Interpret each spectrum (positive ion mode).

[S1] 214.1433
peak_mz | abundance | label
126.0913 | 100.0 | C7H12NO+
135.1167 | 51.9 | C10H15+
83.0856 | 40.1 | C6H11+
196.1329 | 23.8 | C11H18NO2+
214.1435 | 19.4 | C11H20NO3+ (precursor)
55.0547 | 15.1 | C4H7+
136.1202 | 11.3 | 
133.1010 | 5.7 | 
112.0756 | 5.7 | C6H10NO+
84.9598 | 5.4 | 
196.0966 | 5.2 | 
93.0699 | 5.2 | C7H9+
84.0808 | 5.1 | C5H10N+
195.1371 | 5.0 | 
70.0654 | 4.8 | C4H8N+
86.0965 | 4.7 | C5H12N+
176.9388 | 4.6 | 
177.1273 | 4.4 | 
149.1326 | 4.1 | 
126.0550 | 4.0 | C6H8NO2+
-> Ion formula C11H20NO3+; adduct and structure open. Elutes at 2.7 min.

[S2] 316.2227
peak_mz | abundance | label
157.1336 | 100.0 | C8H17N2O+
86.0965 | 90.2 | C5H12N+
185.1284 | 22.5 | C9H17N2O2+
70.0654 | 6.6 | C4H8N+
84.0808 | 5.4 | C5H10N+
116.0705 | 5.3 | C5H10NO2+
72.0810 | 5.3 | C4H10N+
132.1018 | 5.0 | C6H14NO2+
158.1369 | 4.2 | 
85.0285 | 4.1 | C4H5O2+
-> C15H30N3O4+; most likely C15H29N3O4 as [M+H]+. No structure assigned. Elutes at 2.7 min.
Possible structures for C15H29N3O4 [M+H]+ (probability): Ala-Ile-Ile, CCC(C)C(NC(=O)C(NC(=O)C(C)N)C(C)CC)C(=O)O 0.08; Ala-Ile-Leu, CCC(C)C(NC(=O)C(C)N)C(=O)NC(CC(C)C)C(=O)O 0.06; Ala-Leu-Ile, CCC(C)C(NC(=O)C(CC(C)C)NC(=O)C(C)N)C(=O)O 0.05; Ala-Leu-Leu, CC(C)CC(NC(=O)C(CC(C)C)NC(=O)C(C)N)C(=O)O 0.03; something else 0.78

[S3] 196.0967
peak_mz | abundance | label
196.0970 | 100.0 | C10H14NO3+ (precursor)
108.0807 | 90.4 | C7H10N+
136.0757 | 14.3 | C8H10NO+
89.0597 | 8.5 | C4H9O2+
168.1019 | 8.2 | C9H14NO2+
150.0914 | 7.8 | C9H12NO+
56.9652 | 5.2 | 
186.0912 | 4.0 | 
-> C10H14NO3+; most likely C10H13NO3 as [M+H]+. No structure assigned. Elutes at 2.8 min.
Possible structures for C10H13NO3 [M+H]+ (probability): 3-(5-formyl-2,4-dimethyl-1H-pyrrol-3-yl)propanoic acid, Cc1[nH]c(C=O)c(C)c1CCC(=O)O 0.47; 3-(2-formyl-4,5-dimethyl-1H-pyrrol-3-yl)propanoic acid, Cc1[nH]c(C=O)c(CCC(=O)O)c1C 0.04; 3-(4-ethyl-5-formyl-1H-pyrrol-3-yl)propanoic acid, CCc1c(CCC(=O)O)c[nH]c1C=O 0.03; 3-(3-formyl-2,4-dimethylpyrrol-1-yl)propanoic acid, Cc1cn(CCC(=O)O)c(C)c1C=O 0.03; something else 0.43

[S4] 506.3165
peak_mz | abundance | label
89.0597 | 100.0 | C4H9O2+
87.0441 | 74.5 | C4H7O2+
133.0859 | 60.6 | 
131.0703 | 16.6 | C6H11O3+
177.1121 | 16.6 | C8H17O4+
175.0965 | 11.3 | C8H15O4+
415.2541 | 5.9 | C18H39O10+
59.0496 | 5.5 | C3H7O+
103.0753 | 5.0 | C5H11O2+
-> C21H48NO12+; most likely C21H44O12 as [M+NH4]+. No structure assigned. Class: Organooxygen compounds. Elutes at 2.8 min.

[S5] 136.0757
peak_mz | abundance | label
136.0757 | 100.0 | C8H10NO+ (precursor)
91.0542 | 86.3 | C7H7+
93.0699 | 8.8 | C7H9+
95.0492 | 6.9 | C6H7O+
126.0549 | 5.3 | 
56.9652 | 5.3 | 
108.0809 | 5.1 | C7H10N+
84.9599 | 4.2 | 
-> Ion formula C8H10NO+; adduct and structure open. Elutes at 2.8 min.

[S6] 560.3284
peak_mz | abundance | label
89.0597 | 100.0 | C4H9O2+
133.0859 | 57.2 | 
182.0812 | 56.4 | C9H12NO3+
164.0706 | 42.4 | C9H10NO2+
87.0441 | 37.8 | C4H7O2+
99.0440 | 31.4 | C5H7O2+
86.0965 | 28.1 | 
155.0702 | 19.5 | C8H11O3+
111.0440 | 17.2 | C6H7O2+
126.0914 | 14.4 | 
70.0654 | 12.9 | 
183.0851 | 12.5 | 
177.1124 | 12.3 | C8H17O4+
69.0338 | 11.6 | C4H5O+
84.0809 | 9.1 | 
165.0738 | 9.0 | 
83.0492 | 8.6 | C5H7O+
72.0810 | 8.0 | 
173.0802 | 7.8 | C8H13O4+
129.0545 | 7.4 | C6H9O3+
125.0597 | 7.3 | C7H9O2+
543.2993 | 6.8 | C24H47O13+
235.1062 | 6.6 | 
110.0712 | 5.9 | 
131.0703 | 5.8 | C6H11O3+
257.0886 | 5.3 | 
305.1593 | 5.3 | C14H25O7+
129.1018 | 5.2 | 
136.0755 | 5.2 | 
156.0766 | 4.8 | 
73.0287 | 4.8 | C3H5O2+
143.1177 | 4.6 | 
137.0598 | 4.6 | C8H9O2+
271.1302 | 4.0 | 
-> Ion formula C24H50NO13+; adduct and structure open. Elutes at 2.8 min.

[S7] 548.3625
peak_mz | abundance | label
89.0597 | 100.0 | C4H9O2+
133.0859 | 66.4 | 
177.1121 | 17.6 | C8H17O4+
87.0441 | 8.5 | C4H7O2+
503.3063 | 5.2 | C22H47O12+
-> C24H54NO12+; most likely C24H50O12 as [M+NH4]+. No structure assigned. Elutes at 2.8 min.
Possible structures for C24H50O12 [M+NH4]+ (probability): CCOCCOCCOCCOCCOCCOCCOCCOCCOCCOCCOCCO (in silico) 0.13; something else 0.87

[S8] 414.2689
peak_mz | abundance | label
89.0597 | 100.0 | C4H9O2+
87.0441 | 87.3 | C4H7O2+
133.0859 | 54.6 | 
115.0753 | 48.9 | C6H11O2+
120.0444 | 29.0 | 
73.0286 | 14.3 | C3H5O2+
177.1121 | 11.4 | C8H17O4+
414.2688 | 10.0 | C18H40NO9+ (precursor)
86.0965 | 8.4 | 
88.0474 | 5.8 | 
70.0654 | 5.3 | 
131.0703 | 4.8 | C6H11O3+
72.0810 | 4.5 | 
84.0808 | 4.2 | 
-> Ion formula C18H40NO9+; adduct and structure open. Class: Organooxygen compounds. Elutes at 2.9 min.

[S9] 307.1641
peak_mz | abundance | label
164.0706 | 100.0 | C9H10NO2+
138.0913 | 33.9 | C8H12NO+
182.0811 | 24.3 | C9H12NO3+
152.0706 | 17.1 | C8H10NO2+
136.0757 | 12.8 | C8H10NO+
126.0913 | 5.2 | C7H12NO+
165.0741 | 5.1 | 
170.0811 | 5.0 | C8H12NO3+
289.1545 | 4.5 | C16H21N2O3+
-> Ion formula C16H23N2O4+; adduct and structure open. Elutes at 3.0 min.

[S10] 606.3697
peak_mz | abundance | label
103.0389 | 100.0 | C4H7O3+
89.0597 | 90.8 | C4H9O2+
133.0859 | 60.8 | 
87.0441 | 36.9 | C4H7O2+
177.1121 | 17.5 | C8H17O4+
147.0651 | 12.8 | C6H11O4+
131.0703 | 11.3 | C6H11O3+
191.0916 | 6.2 | C8H15O5+
235.1176 | 5.5 | C10H19O6+
175.0965 | 5.3 | C8H15O4+
107.0702 | 4.4 | C4H11O3+
70.0654 | 4.1 | 
-> C26H56NO14+; most likely C26H52O14 as [M+NH4]+. No structure assigned. Elutes at 3.0 min.
Possible structures for C26H52O14 [M+NH4]+ (probability): CCOC(=O)COCCOCCOCCOCCOCCOCCOCCOCCOCCOCCOCCO (in silico) 0.11; COC(=O)CCOCCOCCOCCOCCOCCOCCOCCOCCOCCOCCOCCO 0.06; something else 0.83

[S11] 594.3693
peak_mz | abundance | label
89.0597 | 100.0 | C4H9O2+
87.0441 | 84.1 | C4H7O2+
133.0858 | 57.4 | 
131.0702 | 16.6 | C6H11O3+
177.1121 | 13.8 | C8H17O4+
175.0964 | 11.2 | C8H15O4+
59.0495 | 6.5 | C3H7O+
103.0753 | 6.3 | C5H11O2+
113.0596 | 5.1 | C6H9O2+
103.0389 | 4.1 | C4H7O3+
-> C25H56NO14+; most likely C25H52O14 as [M+NH4]+. No structure assigned. Elutes at 3.0 min.

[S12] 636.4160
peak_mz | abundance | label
89.0597 | 100.0 | C4H9O2+
133.0859 | 62.3 | 
177.1121 | 15.9 | C8H17O4+
87.0441 | 13.5 | C4H7O2+
103.0389 | 7.9 | C4H7O3+
131.0704 | 4.8 | C6H11O3+
-> C28H62NO14+; most likely C28H58O14 as [M+NH4]+. No structure assigned. Class: Organooxygen compounds. Elutes at 3.0 min.
Possible structures for C28H58O14 [M+NH4]+ (probability): CCOCCOCCOCCOCCOCCOCCOCCOCCOCCOCCOCCOCCOCCO 0.19; OCCOCCOCCOCCOCCOCCOCCCCOCCOCCOCCOCCOCCOCCO (in silico) 0.13; something else 0.68

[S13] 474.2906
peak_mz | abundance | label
87.0441 | 100.0 | C4H7O2+
89.0597 | 19.5 | C4H9O2+
133.0859 | 11.5 | 
-> C20H44NO11+; most likely C20H40O11 as [M+NH4]+. No structure assigned. Class: Organooxygen compounds. Elutes at 3.1 min.
Possible structures for C20H40O11 [M+NH4]+ (probability): CC(=O)OCCOCCOCCOCCOCCOCCOCCOCCOCCO (in silico) 0.23; something else 0.77

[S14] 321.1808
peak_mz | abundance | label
196.0968 | 100.0 | C10H14NO3+
321.1788 | 42.7 | C17H25N2O4+ (precursor)
195.1127 | 36.8 | C10H15N2O2+
126.0913 | 33.8 | C7H12NO+
178.0861 | 19.5 | C10H12NO2+
83.0856 | 18.8 | C6H11+
108.0807 | 12.0 | C7H10N+
55.0547 | 8.9 | C4H7+
177.1021 | 7.9 | C10H13N2O+
303.1694 | 5.8 | C17H23N2O3+
150.0913 | 4.8 | C9H12NO+
168.1019 | 4.6 | C9H14NO2+
197.1001 | 4.3 | 
136.0756 | 4.0 | C8H10NO+
-> Best ion formula, uncertain: C17H25N2O4+. Elutes at 3.1 min.

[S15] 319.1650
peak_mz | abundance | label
301.1538 | 100.0 | C17H21N2O3+
257.1645 | 99.9 | C16H21N2O+
319.1647 | 84.3 | C17H23N2O4+ (precursor)
283.1435 | 28.9 | C17H19N2O2+
246.1359 | 25.4 | C14H18N2O2+•
247.1435 | 15.2 | C14H19N2O2+
164.0705 | 11.5 | C9H10NO2+
256.1327 | 9.5 | C16H18NO2+
258.1685 | 9.0 | 
302.1617 | 8.3 | 
120.0807 | 7.6 | C8H10N+
162.0912 | 7.5 | C10H12NO+
228.1231 | 6.3 | C11H18NO4+
273.1592 | 5.6 | C16H21N2O2+
190.0861 | 5.4 | C11H12NO2+
242.1411 | 5.0 | 
138.0913 | 4.9 | C8H12NO+
255.1488 | 4.8 | C16H19N2O+
136.0756 | 4.5 | C8H10NO+
241.1330 | 4.5 | C15H17N2O+
286.1302 | 4.1 | 
240.1398 | 4.1 | 
-> Ion formula C17H23N2O4+; adduct and structure open. Elutes at 3.1 min.

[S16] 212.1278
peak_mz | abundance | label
126.0913 | 100.0 | C7H12NO+
83.0856 | 70.4 | C6H11+
194.1174 | 58.7 | C11H16NO2+
212.1279 | 53.2 | C11H18NO3+ (precursor)
55.0547 | 35.4 | C4H7+
166.1226 | 20.9 | C10H16NO+
56.9652 | 20.5 | 
138.1276 | 18.8 | C9H16N+
166.0523 | 15.1 | 
175.0571 | 14.5 | 
124.1121 | 11.7 | C8H14N+
97.1012 | 11.2 | C7H13+
189.0552 | 10.5 | 
98.0600 | 10.4 | C5H8NO+
152.1068 | 9.7 | C9H14NO+
198.0597 | 9.0 | 
86.0964 | 8.8 | C5H12N+
180.0623 | 8.1 | 
180.0488 | 7.6 | 
171.0568 | 5.9 | 
69.0702 | 5.8 | C5H9+
124.0758 | 5.5 | C7H10NO+
81.0700 | 5.3 | C6H9+
70.0653 | 5.2 | C4H8N+
84.0810 | 5.1 | C5H10N+
107.0857 | 4.9 | C8H11+
138.0913 | 4.7 | C8H12NO+
127.0950 | 4.7 | 
105.0699 | 4.5 | C8H9+
95.0855 | 4.4 | C7H11+
67.0545 | 4.1 | C5H7+
93.0697 | 4.1 | C7H9+
121.1012 | 4.1 | C9H13+
-> C11H18NO3+; most likely C11H17NO3 as [M+H]+. No structure assigned. Elutes at 3.2 min.

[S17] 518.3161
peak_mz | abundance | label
87.0441 | 100.0 | C4H7O2+
89.0597 | 23.2 | C4H9O2+
133.0859 | 13.3 | 
359.1827 | 6.2 | 
-> C22H48NO12+; most likely C22H44O12 as [M+NH4]+. No structure assigned. Class: Carboxylic acids and derivatives. Elutes at 3.2 min.
Possible structures for C22H44O12 [M+NH4]+ (probability): CC(=O)OCCOCCOCCOCCOCCOCCOCCOCCOCCOCCO (in silico) 0.21; COC(=O)CCOCCOCCOCCOCCOCCOCCOCCOCCOCCO 0.03; something else 0.76

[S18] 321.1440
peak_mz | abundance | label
285.1229 | 100.0 | C16H17N2O3+
258.1119 | 30.3 | C15H16NO3+
243.1127 | 21.8 | C14H15N2O2+
303.1334 | 18.7 | C16H19N2O4+
257.1283 | 16.7 | C15H17N2O2+
286.1293 | 7.8 | 
304.1150 | 7.2 | 
196.0969 | 4.6 | C10H14NO3+
-> C16H21N2O5+; most likely C16H20N2O5 as [M+H]+. No structure assigned. Elutes at 3.2 min.

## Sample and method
Organism: Homo sapiens
Acquired on: Q Exactive
Study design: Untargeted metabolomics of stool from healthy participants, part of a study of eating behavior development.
Extract: ethanol-water (9:1)
Method: C18 RP-UHPLC, Q Exactive, positive mode
Clinical group: healthy
Material: stool
Title: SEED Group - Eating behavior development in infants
Tags: Metabolomics
